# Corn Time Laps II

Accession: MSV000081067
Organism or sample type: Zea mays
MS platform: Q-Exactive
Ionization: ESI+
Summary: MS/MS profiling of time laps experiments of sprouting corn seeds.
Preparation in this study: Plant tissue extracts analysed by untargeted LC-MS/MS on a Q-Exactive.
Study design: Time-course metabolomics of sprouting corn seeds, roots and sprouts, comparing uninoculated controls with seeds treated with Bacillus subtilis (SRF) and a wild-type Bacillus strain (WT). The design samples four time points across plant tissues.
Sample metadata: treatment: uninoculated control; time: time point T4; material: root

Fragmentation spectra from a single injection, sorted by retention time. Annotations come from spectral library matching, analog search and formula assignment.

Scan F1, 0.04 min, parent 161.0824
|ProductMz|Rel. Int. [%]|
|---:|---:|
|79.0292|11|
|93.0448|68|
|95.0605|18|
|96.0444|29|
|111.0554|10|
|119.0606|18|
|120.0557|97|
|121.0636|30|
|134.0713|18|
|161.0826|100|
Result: The ion is C8H9N4+.
Assigned peaks: 161.0826 precursor; 134.0713 C7H8N3+ (loss of HCN); 121.0636 C6H7N3+•; 120.0557 C6H6N3+ (loss of C2H3N); 119.0606 C7H7N2+ (loss of CH2N2); 95.0605 C5H7N2+ (loss of C3H2N2); 93.0448 C5H5N2+ (loss of C3H4N2); 79.0292 C4H3N2+ (loss of C4H6N2)

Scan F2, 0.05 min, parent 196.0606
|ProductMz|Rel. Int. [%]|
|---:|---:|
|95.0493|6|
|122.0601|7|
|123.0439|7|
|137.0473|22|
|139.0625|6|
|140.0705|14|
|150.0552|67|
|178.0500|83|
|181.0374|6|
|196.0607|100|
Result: Likely formula C9H9NO4 ([M+H]+, ion C9H10NO4+).
Ranked candidates for C9H9NO4 [M+H]+: 55% 2-Hydroxy-7-methoxy-2H-1,4-benzoxazin-3(4H)-one, COc1ccc2c(c1)OC(O)C(=O)N2; 45% other
Assigned peaks: 196.0607 precursor; 178.0500 C9H8NO3+ (loss of H2O); 150.0552 C8H8NO2+ (loss of CH2O2); 140.0705 C7H10NO2+ (loss of C2O2); 137.0473 C7H7NO2+•; 123.0439 C7H7O2+ (loss of C2H3NO2); 122.0601 C7H8NO+ (loss of C2H2O3); 95.0493 C6H7O+

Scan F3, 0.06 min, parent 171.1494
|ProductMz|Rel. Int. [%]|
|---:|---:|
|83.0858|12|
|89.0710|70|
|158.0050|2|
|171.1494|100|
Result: Likely formula C9H18N2O ([M+H]+, ion C9H19N2O+).
Assigned peaks: 171.1494 precursor; 89.0710 C3H9N2O+ (loss of C6H10); 83.0858 C6H11+ (loss of C3H8N2O)

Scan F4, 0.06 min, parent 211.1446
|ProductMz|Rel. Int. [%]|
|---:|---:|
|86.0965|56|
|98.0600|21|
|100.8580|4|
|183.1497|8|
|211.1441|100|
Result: Likely formula C11H18N2O2 ([M+H]+, ion C11H19N2O2+). Class: Carboxylic acids and derivatives.
Ranked candidates for C11H18N2O2 [M+H]+: 36% Cyclo(proline-leucine), CC(C)CC1NC(=O)C2CCCN2C1=O; 64% other
Assigned peaks: 211.1441 precursor; 183.1497 C10H19N2O+ (loss of CO); 98.0600 C5H8NO+; 86.0965 C5H12N+

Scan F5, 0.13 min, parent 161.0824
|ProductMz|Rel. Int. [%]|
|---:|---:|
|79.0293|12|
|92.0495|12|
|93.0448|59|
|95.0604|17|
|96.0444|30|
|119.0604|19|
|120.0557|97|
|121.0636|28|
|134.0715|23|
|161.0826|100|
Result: The ion is C8H9N4+.
Assigned peaks: 161.0826 precursor; 134.0715 C7H8N3+ (loss of HCN); 121.0636 C6H7N3+•; 120.0557 C6H6N3+ (loss of C2H3N); 119.0604 C7H7N2+ (loss of CH2N2); 95.0604 C5H7N2+ (loss of C3H2N2); 93.0448 C5H5N2+ (loss of C3H4N2); 92.0495 C6H6N+ (loss of C2H3N3); 79.0293 C4H3N2+ (loss of C4H6N2)

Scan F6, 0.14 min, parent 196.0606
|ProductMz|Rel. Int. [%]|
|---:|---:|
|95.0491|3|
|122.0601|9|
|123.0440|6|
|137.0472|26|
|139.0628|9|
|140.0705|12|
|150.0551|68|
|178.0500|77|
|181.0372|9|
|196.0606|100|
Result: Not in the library, but it fragments like DIBOA (O=C1C(O)Oc2ccccc2N1O) offset by +14.0157 = +CH2. That gives C9H9NO4 ([M+H]+). The link is tentative.
Assigned peaks: 196.0606 precursor; 178.0500 C9H8NO3+ (loss of H2O); 150.0551 C8H8NO2+ (loss of CH2O2); 137.0472 C7H7NO2+•; 123.0440 C7H7O2+ (loss of C2H3NO2); 122.0601 C7H8NO+ (loss of C2H2O3); 95.0491 C6H7O+

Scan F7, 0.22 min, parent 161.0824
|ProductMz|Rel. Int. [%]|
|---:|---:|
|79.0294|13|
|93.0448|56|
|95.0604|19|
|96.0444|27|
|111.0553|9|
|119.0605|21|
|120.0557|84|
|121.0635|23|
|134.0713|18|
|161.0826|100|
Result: The ion is C8H9N4+.
Assigned peaks: 161.0826 precursor; 134.0713 C7H8N3+ (loss of HCN); 121.0635 C6H7N3+•; 120.0557 C6H6N3+ (loss of C2H3N); 119.0605 C7H7N2+ (loss of CH2N2); 95.0604 C5H7N2+ (loss of C3H2N2); 93.0448 C5H5N2+ (loss of C3H4N2); 79.0294 C4H3N2+ (loss of C4H6N2)

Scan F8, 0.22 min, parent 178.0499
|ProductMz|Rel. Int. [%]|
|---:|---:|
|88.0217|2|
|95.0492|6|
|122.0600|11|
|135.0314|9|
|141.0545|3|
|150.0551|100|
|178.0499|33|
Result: The ion is C9H8NO3+.
Assigned peaks: 178.0499 precursor; 150.0551 C8H8NO2+ (loss of CO); 122.0600 C7H8NO+ (loss of C2O2); 95.0492 C6H7O+ (loss of C3HNO2)

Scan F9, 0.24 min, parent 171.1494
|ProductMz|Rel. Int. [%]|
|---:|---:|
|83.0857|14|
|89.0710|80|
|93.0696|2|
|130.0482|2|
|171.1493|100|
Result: Likely formula C9H18N2O ([M+H]+, ion C9H19N2O+).
Assigned peaks: 171.1493 precursor; 89.0710 C3H9N2O+ (loss of C6H10); 83.0857 C6H11+ (loss of C3H8N2O)

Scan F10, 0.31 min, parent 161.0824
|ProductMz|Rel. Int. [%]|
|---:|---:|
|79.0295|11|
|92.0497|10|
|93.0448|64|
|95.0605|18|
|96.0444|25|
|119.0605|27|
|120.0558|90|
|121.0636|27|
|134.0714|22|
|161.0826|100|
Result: The ion is C8H9N4+.
Assigned peaks: 161.0826 precursor; 134.0714 C7H8N3+ (loss of HCN); 121.0636 C6H7N3+•; 120.0558 C6H6N3+ (loss of C2H3N); 119.0605 C7H7N2+ (loss of CH2N2); 95.0605 C5H7N2+ (loss of C3H2N2); 93.0448 C5H5N2+ (loss of C3H4N2); 92.0497 C6H6N+ (loss of C2H3N3); 79.0295 C4H3N2+ (loss of C4H6N2)

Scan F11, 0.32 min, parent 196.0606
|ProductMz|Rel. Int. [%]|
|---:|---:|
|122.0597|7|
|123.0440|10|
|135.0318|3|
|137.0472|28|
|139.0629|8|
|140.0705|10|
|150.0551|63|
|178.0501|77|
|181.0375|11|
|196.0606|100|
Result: Likely formula C9H9NO4 ([M+H]+, ion C9H10NO4+).
Ranked candidates for C9H9NO4 [M+H]+: 54% 2-Hydroxy-7-methoxy-2H-1,4-benzoxazin-3(4H)-one, COc1ccc2c(c1)OC(O)C(=O)N2; 46% other
Assigned peaks: 196.0606 precursor; 181.0375 C8H7NO4+•; 178.0501 C9H8NO3+ (loss of H2O); 150.0551 C8H8NO2+ (loss of CH2O2); 140.0705 C7H10NO2+ (loss of C2O2); 139.0629 C7H9NO2+•; 137.0472 C7H7NO2+•; 123.0440 C7H7O2+ (loss of C2H3NO2); 122.0597 C7H8NO+ (loss of C2H2O3)

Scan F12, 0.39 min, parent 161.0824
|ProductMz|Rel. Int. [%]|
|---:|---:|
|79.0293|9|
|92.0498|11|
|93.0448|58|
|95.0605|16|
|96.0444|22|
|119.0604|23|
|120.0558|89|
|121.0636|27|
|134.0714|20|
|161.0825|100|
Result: The ion is C8H9N4+.
Assigned peaks: 161.0825 precursor; 134.0714 C7H8N3+ (loss of HCN); 121.0636 C6H7N3+•; 120.0558 C6H6N3+ (loss of C2H3N); 119.0604 C7H7N2+ (loss of CH2N2); 95.0605 C5H7N2+ (loss of C3H2N2); 93.0448 C5H5N2+ (loss of C3H4N2); 92.0498 C6H6N+ (loss of C2H3N3); 79.0293 C4H3N2+ (loss of C4H6N2)

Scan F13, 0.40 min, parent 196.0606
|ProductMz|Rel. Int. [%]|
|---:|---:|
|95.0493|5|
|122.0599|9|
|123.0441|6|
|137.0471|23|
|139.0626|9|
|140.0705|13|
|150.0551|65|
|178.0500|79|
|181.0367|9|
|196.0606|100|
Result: Likely formula C9H9NO4 ([M+H]+, ion C9H10NO4+).
Ranked candidates for C9H9NO4 [M+H]+: 54% 2-Hydroxy-7-methoxy-2H-1,4-benzoxazin-3(4H)-one, COc1ccc2c(c1)OC(O)C(=O)N2; 46% other
Assigned peaks: 196.0606 precursor; 181.0367 C8H7NO4+•; 178.0500 C9H8NO3+ (loss of H2O); 150.0551 C8H8NO2+ (loss of CH2O2); 140.0705 C7H10NO2+ (loss of C2O2); 139.0626 C7H9NO2+•; 137.0471 C7H7NO2+•; 123.0441 C7H7O2+ (loss of C2H3NO2); 122.0599 C7H8NO+ (loss of C2H2O3); 95.0493 C6H7O+

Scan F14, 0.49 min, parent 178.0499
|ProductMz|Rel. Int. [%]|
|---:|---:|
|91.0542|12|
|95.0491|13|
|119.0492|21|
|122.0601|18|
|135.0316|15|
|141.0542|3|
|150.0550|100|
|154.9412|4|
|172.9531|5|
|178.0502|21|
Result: The ion is C9H8NO3+.
Assigned peaks: 178.0502 precursor; 150.0550 C8H8NO2+ (loss of CO); 135.0316 C7H5NO2+•; 122.0601 C7H8NO+ (loss of C2O2); 119.0492 C8H7O+ (loss of CHNO2); 95.0491 C6H7O+ (loss of C3HNO2); 91.0542 C7H7+ (loss of C2HNO3)

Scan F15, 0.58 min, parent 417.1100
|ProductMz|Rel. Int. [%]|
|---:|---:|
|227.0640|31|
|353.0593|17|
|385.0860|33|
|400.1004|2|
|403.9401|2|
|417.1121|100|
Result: Unknown.

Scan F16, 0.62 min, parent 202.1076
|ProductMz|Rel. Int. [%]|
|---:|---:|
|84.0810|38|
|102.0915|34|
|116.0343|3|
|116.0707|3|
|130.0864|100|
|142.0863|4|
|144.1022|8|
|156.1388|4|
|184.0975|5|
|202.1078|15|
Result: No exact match. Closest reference: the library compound, CCNC(C(=O)O)C(C)OC(C)=O ([M+H]+ 190.1074), shifted by +12.0000 (+C). Formula C9H15NO4, [M+H]+. The scaffold is a hypothesis.
Assigned peaks: 202.1078 precursor; 184.0975 C9H14NO3+ (loss of H2O); 144.1022 C7H14NO2+ (loss of C2H2O2); 142.0863 C7H12NO2+ (loss of C2H4O2); 130.0864 C6H12NO2+ (loss of C3H4O2); 102.0915 C5H12NO+; 84.0810 C5H10N+

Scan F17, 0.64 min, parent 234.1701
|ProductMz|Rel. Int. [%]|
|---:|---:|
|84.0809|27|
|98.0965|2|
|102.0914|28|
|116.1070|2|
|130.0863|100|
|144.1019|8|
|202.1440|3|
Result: The ion is C11H24NO4+. Class: Carboxylic acids and derivatives.
Assigned peaks: 144.1019 C7H14NO2+ (loss of C4H10O2); 130.0863 C6H12NO2+; 102.0914 C5H12NO+; 84.0809 C5H10N+

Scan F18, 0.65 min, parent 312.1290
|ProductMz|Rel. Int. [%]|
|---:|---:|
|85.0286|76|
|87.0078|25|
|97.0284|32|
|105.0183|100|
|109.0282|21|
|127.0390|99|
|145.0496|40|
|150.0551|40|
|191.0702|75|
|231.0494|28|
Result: The ion is C11H22NO9+. Class: Organooxygen compounds.
Assigned peaks: 231.0494 C9H11O7+ (loss of C2H11NO2); 150.0551 C8H8NO2+; 145.0496 C6H9O4+; 127.0390 C6H7O3+; 109.0282 C6H5O2+; 105.0183 C3H5O4+; 97.0284 C5H5O2+; 87.0078 C3H3O3+; 85.0286 C4H5O2+

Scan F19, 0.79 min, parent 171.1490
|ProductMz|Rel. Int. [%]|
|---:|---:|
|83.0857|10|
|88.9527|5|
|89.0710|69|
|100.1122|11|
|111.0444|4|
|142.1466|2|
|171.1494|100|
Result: Likely formula C9H18N2O ([M+H]+, ion C9H19N2O+).
Ranked candidates for C9H18N2O [M+H]+: 4% 2-amino-N-cyclohexylpropanamide, CC(N)C(=O)NC1CCCCC1; 4% 2-(methylamino)-N-(1-methylcyclopentyl)acetamide, CNCC(=O)NC1(C)CCCC1; 4% 1-Cyclohexyl-3-ethylurea, CCNC(=O)NC1CCCCC1; 88% other
Assigned peaks: 171.1494 precursor; 100.1122 C6H14N+ (loss of C3H5NO); 89.0710 C3H9N2O+ (loss of C6H10); 83.0857 C6H11+ (loss of C3H8N2O)

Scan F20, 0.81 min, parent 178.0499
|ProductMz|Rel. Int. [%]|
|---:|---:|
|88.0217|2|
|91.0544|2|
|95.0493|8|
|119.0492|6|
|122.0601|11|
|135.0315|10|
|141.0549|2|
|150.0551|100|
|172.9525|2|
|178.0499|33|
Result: The ion is C9H8NO3+.
Assigned peaks: 178.0499 precursor; 150.0551 C8H8NO2+ (loss of CO); 122.0601 C7H8NO+ (loss of C2O2); 119.0492 C8H7O+ (loss of CHNO2); 95.0493 C6H7O+ (loss of C3HNO2)

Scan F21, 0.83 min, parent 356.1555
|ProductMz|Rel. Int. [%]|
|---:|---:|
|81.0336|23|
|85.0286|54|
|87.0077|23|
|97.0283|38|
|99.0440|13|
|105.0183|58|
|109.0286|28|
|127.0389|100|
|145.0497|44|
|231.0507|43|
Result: Likely formula C13H22O10 ([M+NH4]+, ion C13H26NO10+).
Assigned peaks: 145.0497 C6H9O4+; 127.0389 C6H7O3+; 109.0286 C6H5O2+; 105.0183 C3H5O4+; 99.0440 C5H7O2+; 97.0283 C5H5O2+; 87.0077 C3H3O3+; 85.0286 C4H5O2+; 81.0336 C5H5O+

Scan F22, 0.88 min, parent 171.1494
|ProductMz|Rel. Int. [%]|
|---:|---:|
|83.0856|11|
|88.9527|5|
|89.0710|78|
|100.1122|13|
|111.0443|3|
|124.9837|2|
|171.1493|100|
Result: Likely formula C9H18N2O ([M+H]+, ion C9H19N2O+).
Ranked candidates for C9H18N2O [M+H]+: 4% 2-amino-N-cyclohexylpropanamide, CC(N)C(=O)NC1CCCCC1; 4% 2-(methylamino)-N-(1-methylcyclopentyl)acetamide, CNCC(=O)NC1(C)CCCC1; 4% 1-Cyclohexyl-3-ethylurea, CCNC(=O)NC1CCCCC1; 88% other
Assigned peaks: 171.1493 precursor; 100.1122 C6H14N+ (loss of C3H5NO); 89.0710 C3H9N2O+ (loss of C6H10); 83.0856 C6H11+ (loss of C3H8N2O)

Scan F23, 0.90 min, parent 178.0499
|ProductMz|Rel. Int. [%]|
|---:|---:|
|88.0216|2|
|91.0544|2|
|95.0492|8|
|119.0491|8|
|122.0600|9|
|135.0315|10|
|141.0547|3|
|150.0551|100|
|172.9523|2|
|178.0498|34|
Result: The ion is C9H8NO3+.
Assigned peaks: 178.0498 precursor; 150.0551 C8H8NO2+ (loss of CO); 135.0315 C7H5NO2+•; 122.0600 C7H8NO+ (loss of C2O2); 119.0491 C8H7O+ (loss of CHNO2); 95.0492 C6H7O+ (loss of C3HNO2)

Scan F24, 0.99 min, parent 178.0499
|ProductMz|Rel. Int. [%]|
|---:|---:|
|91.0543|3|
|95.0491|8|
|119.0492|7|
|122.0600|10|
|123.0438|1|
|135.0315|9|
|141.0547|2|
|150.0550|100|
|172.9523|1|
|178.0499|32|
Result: The ion is C9H8NO3+.
Assigned peaks: 178.0499 precursor; 150.0550 C8H8NO2+ (loss of CO); 122.0600 C7H8NO+ (loss of C2O2); 119.0492 C8H7O+ (loss of CHNO2); 95.0491 C6H7O+ (loss of C3HNO2)

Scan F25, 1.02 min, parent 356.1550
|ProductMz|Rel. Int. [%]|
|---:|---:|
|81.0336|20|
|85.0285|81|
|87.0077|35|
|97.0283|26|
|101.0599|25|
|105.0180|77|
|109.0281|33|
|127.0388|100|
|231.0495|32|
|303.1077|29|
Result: Likely formula C13H22O10 ([M+NH4]+, ion C13H26NO10+).
Assigned peaks: 303.1077 C13H19O8+ (loss of 2 H2O + NH3); 127.0388 C6H7O3+; 109.0281 C6H5O2+; 105.0180 C3H5O4+; 101.0599 C5H9O2+; 97.0283 C5H5O2+; 87.0077 C3H3O3+; 85.0285 C4H5O2+; 81.0336 C5H5O+

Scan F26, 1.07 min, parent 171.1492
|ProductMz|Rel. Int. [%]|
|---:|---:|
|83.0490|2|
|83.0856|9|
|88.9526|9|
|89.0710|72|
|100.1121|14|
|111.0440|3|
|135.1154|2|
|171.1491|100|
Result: Likely formula C9H18N2O ([M+H]+, ion C9H19N2O+).
Ranked candidates for C9H18N2O [M+H]+: 4% 2-amino-N-cyclohexylpropanamide, CC(N)C(=O)NC1CCCCC1; 4% 2-(methylamino)-N-(1-methylcyclopentyl)acetamide, CNCC(=O)NC1(C)CCCC1; 4% 1-Cyclohexyl-3-ethylurea, CCNC(=O)NC1CCCCC1; 88% other
Assigned peaks: 171.1491 precursor; 100.1121 C6H14N+ (loss of C3H5NO); 89.0710 C3H9N2O+ (loss of C6H10); 83.0856 C6H11+ (loss of C3H8N2O)

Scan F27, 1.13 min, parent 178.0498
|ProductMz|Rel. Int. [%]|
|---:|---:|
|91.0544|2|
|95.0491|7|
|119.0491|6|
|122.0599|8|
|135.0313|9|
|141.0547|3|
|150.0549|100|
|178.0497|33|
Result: Likely formula C9H7NO3 ([M+H]+, ion C9H8NO3+).
Ranked candidates for C9H7NO3 [M+H]+: 18% 5-Methoxyisatin, COc1ccc2c(c1)C(=O)C(=O)N2; 82% other
Assigned peaks: 178.0497 precursor; 150.0549 C8H8NO2+ (loss of CO); 122.0599 C7H8NO+ (loss of C2O2); 119.0491 C8H7O+ (loss of CHNO2); 95.0491 C6H7O+ (loss of C3HNO2)

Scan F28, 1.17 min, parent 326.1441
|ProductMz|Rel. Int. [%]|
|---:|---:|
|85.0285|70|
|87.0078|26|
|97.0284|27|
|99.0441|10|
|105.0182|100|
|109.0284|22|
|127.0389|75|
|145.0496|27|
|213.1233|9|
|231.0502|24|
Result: Likely formula C12H20O9 ([M+NH4]+, ion C12H24NO9+). Class: Organooxygen compounds.
Ranked candidates for C12H20O9 [M+NH4]+: 15% CC(C)OC1OC(COC(=O)CC(=O)O)C(O)C(O)C1O (in silico); 7% CCCOC1OC(COC(=O)CC(=O)O)C(O)C(O)C1O (in silico); 78% other
Assigned peaks: 231.0502 C9H11O7+ (loss of C3H13NO2); 145.0496 C6H9O4+; 127.0389 C6H7O3+; 109.0284 C6H5O2+; 105.0182 C3H5O4+; 99.0441 C5H7O2+; 97.0284 C5H5O2+; 87.0078 C3H3O3+; 85.0285 C4H5O2+

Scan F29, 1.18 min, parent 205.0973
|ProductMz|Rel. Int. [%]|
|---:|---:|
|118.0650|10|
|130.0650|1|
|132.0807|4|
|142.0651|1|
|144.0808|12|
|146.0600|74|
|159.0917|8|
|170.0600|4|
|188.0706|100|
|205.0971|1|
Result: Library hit: Tryptophan; C11H12N2O2; [M+H]+; NC(Cc1c[nH]c2ccccc12)C(=O)O. The isomer O=C(O)CNCc1c[nH]c2ccccc12 fits about as well. (Organoheterocyclic compounds > Indoles and derivatives).
Assigned peaks: 205.0971 precursor; 188.0706 C11H10NO2+ (loss of NH3); 170.0600 C11H8NO+ (loss of H2O + NH3); 159.0917 C10H11N2+ (loss of CH2O2); 146.0600 C9H8NO+ (loss of C2H5NO); 144.0808 C10H10N+ (loss of CH3NO2); 142.0651 C10H8N+ (loss of CH5NO2); 132.0807 C9H10N+ (loss of C2H3NO2); 130.0650 C9H8N+ (loss of C2H5NO2); 118.0650 C8H8N+ (loss of C3H5NO2)

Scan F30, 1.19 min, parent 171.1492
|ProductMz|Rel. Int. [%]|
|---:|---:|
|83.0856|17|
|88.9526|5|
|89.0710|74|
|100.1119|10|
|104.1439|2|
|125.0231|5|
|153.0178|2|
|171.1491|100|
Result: Likely formula C9H18N2O ([M+H]+, ion C9H19N2O+).
Ranked candidates for C9H18N2O [M+H]+: 4% 2-amino-N-cyclohexylpropanamide, CC(N)C(=O)NC1CCCCC1; 4% 2-(methylamino)-N-(1-methylcyclopentyl)acetamide, CNCC(=O)NC1(C)CCCC1; 4% 1-Cyclohexyl-3-ethylurea, CCNC(=O)NC1CCCCC1; 88% other
Assigned peaks: 171.1491 precursor; 100.1119 C6H14N+ (loss of C3H5NO); 89.0710 C3H9N2O+ (loss of C6H10); 83.0856 C6H11+ (loss of C3H8N2O)

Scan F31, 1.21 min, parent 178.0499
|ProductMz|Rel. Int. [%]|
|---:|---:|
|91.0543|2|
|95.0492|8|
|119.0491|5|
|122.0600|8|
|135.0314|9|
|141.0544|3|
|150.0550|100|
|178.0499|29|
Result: Likely formula C9H7NO3 ([M+H]+, ion C9H8NO3+).
Ranked candidates for C9H7NO3 [M+H]+: 18% 5-Methoxyisatin, COc1ccc2c(c1)C(=O)C(=O)N2; 82% other
Assigned peaks: 178.0499 precursor; 150.0550 C8H8NO2+ (loss of CO); 122.0600 C7H8NO+ (loss of C2O2); 119.0491 C8H7O+ (loss of CHNO2); 95.0492 C6H7O+ (loss of C3HNO2)

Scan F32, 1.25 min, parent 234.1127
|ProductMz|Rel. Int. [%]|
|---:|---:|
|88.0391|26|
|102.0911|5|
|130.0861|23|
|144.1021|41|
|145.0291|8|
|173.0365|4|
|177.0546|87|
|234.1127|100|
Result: Likely formula C13H15NO3 ([M+H]+, ion C13H16NO3+).
Ranked candidates: 10% COc1cc(C=CC(=O)NC2CC2)ccc1O as [M+H]+ (in silico); 8% Feruloyl allylamine, C=CCNC(=O)C=Cc1ccc(O)c(OC)c1 as [M+H]+; 4% COc1cc(C=CC(=O)NCCCO)ccc1O as [M+H-H2O]+ (in silico); 78% other
Assigned peaks: 234.1127 precursor; 177.0546 C10H9O3+ (loss of C3H7N); 145.0291 C9H5O2+ (loss of C4H11NO); 130.0861 C6H12NO2+; 102.0911 C5H12NO+; 88.0391 C3H6NO2+

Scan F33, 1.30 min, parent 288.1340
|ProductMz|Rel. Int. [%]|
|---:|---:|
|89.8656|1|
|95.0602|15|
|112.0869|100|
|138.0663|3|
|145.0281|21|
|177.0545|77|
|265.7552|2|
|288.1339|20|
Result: The ion is C15H18N3O3+.
Assigned peaks: 288.1339 precursor; 177.0545 C10H9O3+; 145.0281 C9H5O2+; 112.0869 C5H10N3+; 95.0602 C5H7N2+

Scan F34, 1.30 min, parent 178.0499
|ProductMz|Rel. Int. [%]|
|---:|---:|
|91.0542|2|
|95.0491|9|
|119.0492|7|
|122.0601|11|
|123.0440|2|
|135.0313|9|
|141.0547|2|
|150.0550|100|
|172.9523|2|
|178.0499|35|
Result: The ion is C9H8NO3+.
Assigned peaks: 178.0499 precursor; 150.0550 C8H8NO2+ (loss of CO); 122.0601 C7H8NO+ (loss of C2O2); 119.0492 C8H7O+ (loss of CHNO2); 95.0491 C6H7O+ (loss of C3HNO2)

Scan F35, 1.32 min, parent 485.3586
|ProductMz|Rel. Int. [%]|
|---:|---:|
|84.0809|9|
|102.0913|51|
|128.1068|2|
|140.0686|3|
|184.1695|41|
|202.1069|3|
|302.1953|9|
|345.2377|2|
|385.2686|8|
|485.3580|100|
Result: Likely formula C26H48N2O6 ([M+H]+, ion C26H49N2O6+). Class: Piperidines.
Ranked candidates for C26H48N2O6 [M+H]+: 49% CC1(C)CC(OC(=O)CCC(=O)OC2CC(C)(C)N(CCO)C(C)(C)C2)CC(C)(C)N1CCO; 5% CCON1C(C)(C)CC(OC(=O)CCC(=O)OC2CC(C)(C)N(OCC)C(C)(C)C2)CC1(C)C; 46% other
Assigned peaks: 485.3580 precursor; 385.2686 C20H37N2O5+; 302.1953 C15H28NO5+; 202.1069 C9H16NO4+; 184.1695 C11H22NO+; 128.1068 C7H14NO+; 102.0913 C5H12NO+; 84.0809 C5H10N+

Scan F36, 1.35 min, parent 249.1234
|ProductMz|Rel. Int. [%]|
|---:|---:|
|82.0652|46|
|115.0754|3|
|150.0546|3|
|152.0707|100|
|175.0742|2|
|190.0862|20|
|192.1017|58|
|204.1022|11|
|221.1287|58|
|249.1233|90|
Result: Likely formula C13H16N2O3 ([M+H]+, ion C13H17N2O3+).
Assigned peaks: 249.1233 precursor; 221.1287 C12H17N2O2+ (loss of CO); 204.1022 C12H14NO2+ (loss of CH3NO); 192.1017 C11H14NO2+ (loss of C2H3NO); 190.0862 C11H12NO2+ (loss of C2H5NO); 152.0707 C8H10NO2+ (loss of C5H7NO); 82.0652 C5H8N+

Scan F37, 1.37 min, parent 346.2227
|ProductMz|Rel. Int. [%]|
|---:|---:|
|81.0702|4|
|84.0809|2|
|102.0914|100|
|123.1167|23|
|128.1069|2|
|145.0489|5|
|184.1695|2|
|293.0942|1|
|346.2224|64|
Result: The ion is C17H32NO6+.
Assigned peaks: 346.2224 precursor; 145.0489 C6H9O4+; 123.1167 C9H15+; 102.0914 C5H12NO+

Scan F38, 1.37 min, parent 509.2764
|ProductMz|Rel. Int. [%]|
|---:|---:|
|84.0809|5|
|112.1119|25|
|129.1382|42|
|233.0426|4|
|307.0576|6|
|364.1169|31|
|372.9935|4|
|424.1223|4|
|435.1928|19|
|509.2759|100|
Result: Likely formula C28H36N4O5 ([M+H]+, ion C28H37N4O5+).
Assigned peaks: 509.2759 precursor; 435.1928 C25H27N2O5+ (loss of C3H10N2); 364.1169 C21H18NO5+; 307.0576 C16H9N3O4+•; 129.1382 C7H17N2+; 112.1119 C7H14N+; 84.0809 C5H10N+
